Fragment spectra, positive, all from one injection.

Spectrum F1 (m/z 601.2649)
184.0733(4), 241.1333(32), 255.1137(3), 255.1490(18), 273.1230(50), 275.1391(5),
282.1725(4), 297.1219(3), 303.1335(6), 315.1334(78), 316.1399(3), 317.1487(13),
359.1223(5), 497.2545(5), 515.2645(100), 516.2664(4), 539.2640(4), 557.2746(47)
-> C33H37N4O7+; most likely C33H36N4O7 as [M+H]+. No structure assigned. Class: Tetrapyrroles and derivatives. Eluted at 7.3 min.
Peaks: 557.2746 C32H37N4O5+ (CO2 lost); 359.1223 C18H19N2O6+; 317.1487 C17H21N2O4+; 315.1334 C17H19N2O4+; 303.1335 C16H19N2O4+; 275.1391 C15H19N2O3+; 273.1230 C15H17N2O3+; 255.1490 C16H19N2O+; 241.1333 C15H17N2O+

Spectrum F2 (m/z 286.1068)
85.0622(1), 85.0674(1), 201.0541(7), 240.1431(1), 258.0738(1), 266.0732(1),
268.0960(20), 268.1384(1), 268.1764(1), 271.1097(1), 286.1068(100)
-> C16H16NO4+; most likely C16H15NO4 as [M+H]+. No structure assigned. Eluted at 8.5 min.
Structure candidates for C16H15NO4 [M+H]+, most likely first: Coumarin 343, O=C(O)c1cc2cc3c4c(c2oc1=O)CCCN4CCC3, p=40%; O=C1c2cc3c(cc2C2=CC(O)CC4CCN1C24)OCO3, p=14%; none of these, p=46%
Peaks: 286.1068 C16H16NO4+ precursor; 268.0960 C16H14NO3+ (H2O lost); 201.0541 C12H9O3+ (C4H7NO lost)

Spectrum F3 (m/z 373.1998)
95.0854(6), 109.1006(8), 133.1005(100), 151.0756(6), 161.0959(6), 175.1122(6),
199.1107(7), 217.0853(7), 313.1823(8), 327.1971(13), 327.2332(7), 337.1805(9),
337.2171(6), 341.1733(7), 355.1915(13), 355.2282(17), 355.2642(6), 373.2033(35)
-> Composition C22H29O5+; not identified further. Eluted at 9.3 min.
Peaks: 373.2033 C22H29O5+ precursor; 341.1733 C21H25O4+ (CH4O lost); 217.0853 C13H13O3+; 199.1107 C14H15O+; 161.0959 C11H13O+; 151.0756 C9H11O2+; 133.1005 C10H13+; 109.1006 C8H13+; 95.0854 C7H11+

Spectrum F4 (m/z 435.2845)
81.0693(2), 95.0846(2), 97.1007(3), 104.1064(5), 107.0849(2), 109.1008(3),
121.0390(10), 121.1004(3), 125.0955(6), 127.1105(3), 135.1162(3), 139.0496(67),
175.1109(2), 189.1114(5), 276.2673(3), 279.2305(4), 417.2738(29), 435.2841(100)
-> Composition C24H39N2O5+; not identified further. Eluted at 7.8 min.
Peaks: 435.2841 C24H39N2O5+ precursor; 417.2738 C24H37N2O4+ (H2O lost); 279.2305 C18H31O2+; 189.1114 C9H17O4+; 139.0496 C6H7N2O2+; 135.1162 C10H15+; 127.1105 C8H15O+; 125.0955 C8H13O+; 121.0390 C6H5N2O+; 109.1008 C8H13+; 104.1064 C5H14NO+; 97.1007 C7H13+

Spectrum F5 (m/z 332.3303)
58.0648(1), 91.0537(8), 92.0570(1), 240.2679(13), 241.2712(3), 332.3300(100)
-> Benzyl-dimethyl-tetradecylammonium, CCCCCCCCCCCCCC[N+](C)(C)Cc1ccccc1 or a close isomer (C23H42N, [M]+). Class: Benzene and substituted derivatives. Eluted at 9.4 min.
Structure candidates for C23H42N [M]+, most likely first: Benzyl-dimethyl-tetradecylammonium, CCCCCCCCCCCCCC[N+](C)(C)Cc1ccccc1, p=96%; none of these, p=4%
Peaks: 332.3300 C23H42N+ precursor; 240.2679 C16H34N+ (C7H8 lost); 91.0537 C7H7+; 58.0648 C3H8N+

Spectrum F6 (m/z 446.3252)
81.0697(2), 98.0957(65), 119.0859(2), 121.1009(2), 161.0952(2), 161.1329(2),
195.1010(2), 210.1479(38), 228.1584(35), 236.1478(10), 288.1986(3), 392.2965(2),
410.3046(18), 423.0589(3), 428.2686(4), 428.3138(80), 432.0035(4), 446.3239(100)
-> Composition C27H44NO4+; not identified further. Eluted at 9.2 min.
Peaks: 446.3239 C27H44NO4+ precursor; 428.3138 C27H42NO3+ (H2O lost); 410.3046 C27H40NO2+ (2 H2O lost); 228.1584 C12H22NO3+; 210.1479 C12H20NO2+; 98.0957 C6H12N+

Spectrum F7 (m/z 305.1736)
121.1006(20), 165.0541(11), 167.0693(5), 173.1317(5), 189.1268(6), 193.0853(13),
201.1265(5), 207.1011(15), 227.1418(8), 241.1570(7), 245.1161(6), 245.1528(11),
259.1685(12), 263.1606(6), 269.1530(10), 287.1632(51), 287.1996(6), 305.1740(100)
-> Composition C18H25O4+; not identified further. Eluted at 8.1 min.
Peaks: 305.1740 C18H25O4+ precursor; 287.1632 C18H23O3+ (H2O lost); 269.1530 C18H21O2+ (2 H2O lost); 259.1685 C17H23O2+ (CH2O2 lost); 245.1528 C16H21O2+ (C2H4O2 lost); 245.1161 C15H17O3+ (C3H8O lost); 241.1570 C17H21O+ (CH2O2 + H2O lost); 227.1418 C16H19O+ (C2H6O3 lost); 207.1011 C12H15O3+ (C6H10O lost); 201.1265 C14H17O+; 193.0853 C11H13O3+; 189.1268 C13H17O+; 173.1317 C13H17+; 167.0693 C9H11O3+; 165.0541 C9H9O3+; 121.1006 C9H13+

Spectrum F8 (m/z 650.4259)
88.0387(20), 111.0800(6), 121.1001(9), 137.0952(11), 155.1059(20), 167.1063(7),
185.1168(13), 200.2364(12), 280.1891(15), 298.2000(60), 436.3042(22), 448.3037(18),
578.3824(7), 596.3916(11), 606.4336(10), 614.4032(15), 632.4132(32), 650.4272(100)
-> Best ion formula, uncertain: C36H60NO9+. This ion alone may not settle the call. Eluted at 7.8 min.
Peaks: 650.4272 C36H60NO9+ precursor; 632.4132 C36H58NO8+ (H2O lost); 614.4032 C36H56NO7+ (2 H2O lost); 606.4336 C35H60NO7+ (CO2 lost); 596.3916 C36H54NO6+ (3 H2O lost); 578.3824 C36H52NO5+ (H8O4 lost); 448.3037 C26H42NO5+; 436.3042 C25H42NO5+; 298.2000 C16H28NO4+; 280.1891 C16H26NO3+; 200.2364 C13H30N+; 185.1168 C10H17O3+; 167.1063 C10H15O2+; 155.1059 C9H15O2+; 137.0952 C9H13O+; 121.1001 C9H13+; 111.0800 C7H11O+; 88.0387 C3H6NO2+

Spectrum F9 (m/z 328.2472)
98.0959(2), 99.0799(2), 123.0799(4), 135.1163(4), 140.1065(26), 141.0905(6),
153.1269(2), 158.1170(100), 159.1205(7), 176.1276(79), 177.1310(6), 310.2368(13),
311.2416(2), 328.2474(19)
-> [M+H]+ of C18H33NO4; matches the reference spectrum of CC(C)CC1NC(=O)CCCCCCCC(C)OC(=O)CC1O. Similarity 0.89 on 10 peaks. Eluted at 8.0 min.
Peaks: 328.2474 C18H34NO4+ precursor; 310.2368 C18H32NO3+ (H2O lost); 176.1276 C8H18NO3+; 158.1170 C8H16NO2+; 140.1065 C8H14NO+; 135.1163 C10H15+; 123.0799 C8H11O+

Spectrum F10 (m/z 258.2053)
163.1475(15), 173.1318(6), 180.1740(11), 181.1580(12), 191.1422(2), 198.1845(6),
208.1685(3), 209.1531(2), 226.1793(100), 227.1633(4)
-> C14H28NO3+; most likely C14H27NO3 as [M+H]+. No structure assigned. Class: Fatty Acyls. Eluted at 8.1 min.
Structure candidates for C14H27NO3 [M+H]+, most likely first: COC(=O)CCCCCCCCCCCC(N)=O (in silico), p=9%; 14-amino-14-oxotetradecanoic acid, NC(=O)CCCCCCCCCCCCC(=O)O (in silico), p=3%; none of these, p=88%
Peaks: 226.1793 C13H24NO2+ (CH4O lost); 198.1845 C12H24NO+ (C2H4O2 lost); 181.1580 C12H21O+ (C2H7NO2 lost); 180.1740 C12H22N+ (C2H6O3 lost); 173.1318 C13H17+ (CH11NO3 lost); 163.1475 C12H19+ (C2H9NO3 lost)

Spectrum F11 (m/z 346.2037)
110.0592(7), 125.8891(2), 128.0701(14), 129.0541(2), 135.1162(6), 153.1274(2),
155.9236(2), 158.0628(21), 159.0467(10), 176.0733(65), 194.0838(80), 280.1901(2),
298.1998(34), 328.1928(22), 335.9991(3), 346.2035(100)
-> Best ion formula, uncertain: C17H32NO4S+. Eluted at 7.3 min.
Peaks: 346.2035 C17H32NO4S+ precursor; 328.1928 C17H30NO3S+ (H2O lost); 298.1998 C16H28NO4+ (CH4S lost); 194.0838 C7H16NO3S+; 176.0733 C7H14NO2S+; 159.0467 C7H11O2S+; 158.0628 C7H12NOS+; 135.1162 C10H15+; 128.0701 C6H10NO2+; 110.0592 C6H8NO+

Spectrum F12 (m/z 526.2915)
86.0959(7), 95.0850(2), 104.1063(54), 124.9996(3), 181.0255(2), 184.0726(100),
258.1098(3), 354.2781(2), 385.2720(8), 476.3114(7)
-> Composition C27H45NO7P+; not identified further. Class: Glycerophospholipids. Eluted at 9.1 min.
Peaks: 385.2720 C25H37O3+; 184.0726 C5H15NO4P+; 104.1063 C5H14NO+; 86.0959 C5H12N+

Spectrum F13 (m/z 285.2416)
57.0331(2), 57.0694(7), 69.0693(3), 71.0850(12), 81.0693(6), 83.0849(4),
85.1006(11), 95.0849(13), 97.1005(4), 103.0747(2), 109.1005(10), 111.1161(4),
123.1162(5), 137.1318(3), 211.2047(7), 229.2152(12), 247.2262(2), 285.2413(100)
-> Composition C17H33O3+; not identified further. Eluted at 9.2 min.
Peaks: 285.2413 C17H33O3+ precursor; 247.2262 C14H31O3+ (C3H2 lost); 229.2152 C14H29O2+ (C3H4O lost); 211.2047 C14H27O+ (C3H6O2 lost); 137.1318 C10H17+; 123.1162 C9H15+; 111.1161 C8H15+; 109.1005 C8H13+; 103.0747 C5H11O2+; 97.1005 C7H13+; 95.0849 C7H11+; 85.1006 C6H13+; 83.0849 C6H11+; 81.0693 C6H9+; 71.0850 C5H11+; 69.0693 C5H9+; 57.0694 C4H9+; 57.0331 C3H5O+

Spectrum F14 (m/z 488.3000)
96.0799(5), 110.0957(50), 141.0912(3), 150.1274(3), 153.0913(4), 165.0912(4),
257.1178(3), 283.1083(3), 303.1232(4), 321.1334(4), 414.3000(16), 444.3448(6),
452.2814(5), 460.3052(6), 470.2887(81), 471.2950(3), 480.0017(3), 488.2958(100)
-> Composition C28H42NO6+; not identified further. Eluted at 7.0 min.
Peaks: 488.2958 C28H42NO6+ precursor; 470.2887 C28H40NO5+ (H2O lost); 460.3052 C27H42NO5+ (CO lost); 414.3000 C26H40NO3+ (C2H2O3 lost); 321.1334 C17H21O6+; 165.0912 C10H13O2+; 153.0913 C9H13O2+; 150.1274 C10H16N+; 110.0957 C7H12N+; 96.0799 C6H10N+

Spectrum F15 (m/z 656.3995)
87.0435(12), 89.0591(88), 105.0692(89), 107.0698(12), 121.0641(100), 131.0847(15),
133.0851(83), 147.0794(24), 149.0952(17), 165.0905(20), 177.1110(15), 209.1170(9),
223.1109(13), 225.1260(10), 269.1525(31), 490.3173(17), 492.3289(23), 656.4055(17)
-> Composition C34H58NO11+; not identified further. Eluted at 8.8 min.
Peaks: 492.3289 C28H46NO6+; 269.1525 C18H21O2+; 225.1260 C16H17O+; 223.1109 C16H15O+; 209.1170 C12H17O3+; 177.1110 C8H17O4+; 165.0905 C10H13O2+; 149.0952 C10H13O+; 147.0794 C10H11O+; 133.0851 C6H13O3+; 131.0847 C10H11+; 121.0641 C8H9O+; 107.0698 C4H11O3+; 105.0692 C8H9+; 89.0591 C4H9O2+; 87.0435 C4H7O2+

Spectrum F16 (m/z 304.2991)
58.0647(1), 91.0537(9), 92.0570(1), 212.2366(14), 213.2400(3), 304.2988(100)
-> Benzododecinium, CCCCCCCCCCCC[N+](C)(C)Cc1ccccc1 or a close isomer (C21H38N, [M]+). Class: Benzene and substituted derivatives. Eluted at 8.9 min.
Structure candidates for C21H38N [M]+, most likely first: Benzododecinium, CCCCCCCCCCCC[N+](C)(C)Cc1ccccc1, p=97%; none of these, p=3%
Peaks: 304.2988 C21H38N+ precursor; 212.2366 C14H30N+ (C7H8 lost); 91.0537 C7H7+; 58.0647 C3H8N+

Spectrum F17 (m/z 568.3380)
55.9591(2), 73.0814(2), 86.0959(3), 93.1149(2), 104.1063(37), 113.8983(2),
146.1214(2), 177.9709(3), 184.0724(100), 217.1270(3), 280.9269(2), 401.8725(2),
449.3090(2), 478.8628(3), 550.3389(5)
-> LPC 22:6, C30H50NO7P, [M+H]+; lysophosphatidylcholine by its class-specific fragments. Eluted at 9.1 min.
Peaks: 184.0724 C5H15NO4P+; 104.1063 C5H14NO+

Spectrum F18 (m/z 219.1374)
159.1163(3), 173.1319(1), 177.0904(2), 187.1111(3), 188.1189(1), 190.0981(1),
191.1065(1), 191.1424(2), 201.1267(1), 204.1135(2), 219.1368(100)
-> Composition C14H19O2+; not identified further. Eluted at 8.6 min.
Peaks: 219.1368 C14H19O2+ precursor; 204.1135 C13H16O2+•; 201.1267 C14H17O+ (H2O lost); 191.1424 C13H19O+ (CO lost); 191.1065 C12H15O2+ (C2H4 lost); 190.0981 C12H14O2+•; 188.1189 C13H16O+•; 187.1111 C13H15O+ (CH4O lost); 177.0904 C11H13O2+ (C3H6 lost); 173.1319 C13H17+ (CH2O2 lost); 159.1163 C12H15+ (C2H4O2 lost)

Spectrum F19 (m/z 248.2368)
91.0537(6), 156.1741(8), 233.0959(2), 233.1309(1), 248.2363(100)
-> Composition C17H30N+; not identified further. Class: Benzene and substituted derivatives. Eluted at 7.0 min.
Peaks: 248.2363 C17H30N+ precursor; 156.1741 C10H22N+ (C7H8 lost); 91.0537 C7H7+

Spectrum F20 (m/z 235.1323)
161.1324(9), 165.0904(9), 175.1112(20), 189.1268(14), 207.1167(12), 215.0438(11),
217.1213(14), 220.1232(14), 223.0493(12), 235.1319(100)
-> Composition C14H19O3+; not identified further. Eluted at 7.8 min.
Peaks: 235.1319 C14H19O3+ precursor; 217.1213 C14H17O2+ (H2O lost); 189.1268 C13H17O+ (CH2O2 lost); 175.1112 C12H15O+ (C2H4O2 lost); 165.0904 C10H13O2+ (C4H6O lost); 161.1324 C12H17+ (C2H2O3 lost)

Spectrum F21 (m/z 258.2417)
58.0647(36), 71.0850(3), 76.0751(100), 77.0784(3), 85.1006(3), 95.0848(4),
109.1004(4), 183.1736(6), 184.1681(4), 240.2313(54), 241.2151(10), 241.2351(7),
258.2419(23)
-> C15H31NO2, seen as [M+H]+. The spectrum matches Lauric isopropanolamide, CCCCCCCCCCCC(=O)NCC(C)O (MSI level 2). Chain isomers are possible. (Fatty Acyls). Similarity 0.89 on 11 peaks. Eluted at 9.1 min.
Peaks: 258.2419 C15H32NO2+ precursor; 241.2151 C15H29O2+ (NH3 lost); 240.2313 C15H30NO+ (H2O lost); 183.1736 C12H23O+ (C3H9NO lost); 109.1004 C8H13+; 95.0848 C7H11+; 85.1006 C6H13+; 76.0751 C3H10NO+; 71.0850 C5H11+; 58.0647 C3H8N+

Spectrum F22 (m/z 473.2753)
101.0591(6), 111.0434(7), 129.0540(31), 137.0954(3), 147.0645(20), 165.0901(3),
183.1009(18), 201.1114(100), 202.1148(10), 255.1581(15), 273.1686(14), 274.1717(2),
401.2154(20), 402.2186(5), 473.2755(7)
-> Formula only (level 4): C24H40O9, [M+H]+. Eluted at 7.8 min.
Peaks: 473.2755 C24H41O9+ precursor; 401.2154 C20H33O8+ (C4H8O lost); 273.1686 C14H25O5+; 255.1581 C14H23O4+; 201.1114 C10H17O4+; 183.1009 C10H15O3+; 147.0645 C6H11O4+; 129.0540 C6H9O3+; 111.0434 C6H7O2+; 101.0591 C5H9O2+

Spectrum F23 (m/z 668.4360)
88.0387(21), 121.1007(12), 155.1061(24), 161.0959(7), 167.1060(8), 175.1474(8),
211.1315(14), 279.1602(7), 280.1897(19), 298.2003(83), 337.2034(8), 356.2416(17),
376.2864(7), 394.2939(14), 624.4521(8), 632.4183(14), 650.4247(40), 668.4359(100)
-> Composition C36H62NO10+; not identified further. Eluted at 7.4 min.
Peaks: 668.4359 C36H62NO10+ precursor; 650.4247 C36H60NO9+ (H2O lost); 394.2939 C23H40NO4+; 356.2416 C19H34NO5+; 298.2003 C16H28NO4+; 280.1897 C16H26NO3+; 211.1315 C12H19O3+; 175.1474 C13H19+; 167.1060 C10H15O2+; 161.0959 C11H13O+; 155.1061 C9H15O2+; 121.1007 C9H13+; 88.0387 C3H6NO2+

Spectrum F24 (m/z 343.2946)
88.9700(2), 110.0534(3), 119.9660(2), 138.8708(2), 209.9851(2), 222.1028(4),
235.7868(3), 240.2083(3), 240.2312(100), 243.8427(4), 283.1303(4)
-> Composition C19H39N2O3+; not identified further. Class: Carboxylic acids and derivatives. Eluted at 7.6 min.
Peaks: 240.2312 C15H30NO+

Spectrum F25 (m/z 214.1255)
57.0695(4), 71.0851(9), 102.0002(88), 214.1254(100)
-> C11H19NOS, seen as [M+H]+; assigned to Octhilinone, CCCCCCCCn1sccc1=O. Eluted at 8.4 min.
Structure candidates for C11H19NOS [M+H]+, most likely first: Octhilinone, CCCCCCCCn1sccc1=O, p=97%; none of these, p=3%
Peaks: 214.1254 C11H20NOS+ precursor; 102.0002 C3H4NOS+; 71.0851 C5H11+ (*CCCCC); 57.0695 C4H9+ (*CCCC)

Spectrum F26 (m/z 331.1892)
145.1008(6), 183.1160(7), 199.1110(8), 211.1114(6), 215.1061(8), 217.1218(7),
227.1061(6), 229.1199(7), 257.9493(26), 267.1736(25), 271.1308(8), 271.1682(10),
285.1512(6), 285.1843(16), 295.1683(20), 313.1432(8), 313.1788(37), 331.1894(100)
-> Composition C20H27O4+; not identified further. Eluted at 7.7 min.
Peaks: 331.1894 C20H27O4+ precursor; 313.1788 C20H25O3+ (H2O lost); 295.1683 C20H23O2+ (2 H2O lost); 285.1843 C19H25O2+ (CH2O2 lost); 271.1682 C18H23O2+ (C2H4O2 lost); 271.1308 C17H19O3+ (C3H8O lost); 267.1736 C19H23O+ (CH2O2 + H2O lost); 227.1061 C15H15O2+; 217.1218 C14H17O2+; 215.1061 C14H15O2+; 211.1114 C15H15O+; 199.1110 C14H15O+; 183.1160 C14H15+; 145.1008 C11H13+

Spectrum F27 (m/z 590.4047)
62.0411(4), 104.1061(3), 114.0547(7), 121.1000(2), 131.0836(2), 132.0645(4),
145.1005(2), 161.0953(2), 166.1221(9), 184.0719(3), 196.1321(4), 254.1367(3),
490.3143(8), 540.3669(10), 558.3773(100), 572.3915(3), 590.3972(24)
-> C34H56NO7+; most likely C34H55NO7 as [M+H]+. No structure assigned. Eluted at 7.1 min.
Peaks: 590.3972 C34H56NO7+ precursor; 558.3773 C33H52NO6+ (CH4O lost); 540.3669 C33H50NO5+ (CH6O2 lost); 490.3143 C28H44NO6+; 166.1221 C10H16NO+; 132.0645 C5H10NO3+; 114.0547 C5H8NO2+

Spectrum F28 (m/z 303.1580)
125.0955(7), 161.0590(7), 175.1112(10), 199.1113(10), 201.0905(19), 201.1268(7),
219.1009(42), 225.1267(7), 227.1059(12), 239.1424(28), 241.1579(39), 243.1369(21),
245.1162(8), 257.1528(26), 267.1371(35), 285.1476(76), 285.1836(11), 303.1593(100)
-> Composition C18H23O4+; not identified further. Eluted at 7.7 min.
Peaks: 303.1593 C18H23O4+ precursor; 285.1476 C18H21O3+ (H2O lost); 267.1371 C18H19O2+ (2 H2O lost); 257.1528 C17H21O2+ (CH2O2 lost); 245.1162 C15H17O3+ (C3H6O lost); 243.1369 C16H19O2+ (C2H4O2 lost); 241.1579 C17H21O+ (CH2O3 lost); 239.1424 C17H19O+ (CH2O2 + H2O lost); 227.1059 C15H15O2+ (C3H8O2 lost); 225.1267 C16H17O+ (C2H6O3 lost); 219.1009 C13H15O3+ (C5H8O lost); 201.1268 C14H17O+; 201.0905 C13H13O2+; 199.1113 C14H15O+; 175.1112 C12H15O+; 161.0590 C10H9O2+; 125.0955 C8H13O+

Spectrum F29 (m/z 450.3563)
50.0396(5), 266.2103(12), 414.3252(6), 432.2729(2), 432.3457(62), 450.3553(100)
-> Composition C27H48NO4+; not identified further. Eluted at 9.2 min.
Peaks: 450.3553 C27H48NO4+ precursor; 432.3457 C27H46NO3+ (H2O lost); 266.2103 C16H28NO2+

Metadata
Source given for the study: environmental samples
Instrument: LTQ Orbitrap Elite
Study design: Marine dissolved organic matter was collected from a pier over a diel cycle in 2022 and profiled by non-targeted LC-MS/MS in positive mode.
This injection: method: positive mode DDA LC-MS/MS, LTQ Orbitrap Elite; setting: coastal pier, diel sampling; material: seawater dissolved organic matter; extract: PPL solid-phase extraction
Dataset: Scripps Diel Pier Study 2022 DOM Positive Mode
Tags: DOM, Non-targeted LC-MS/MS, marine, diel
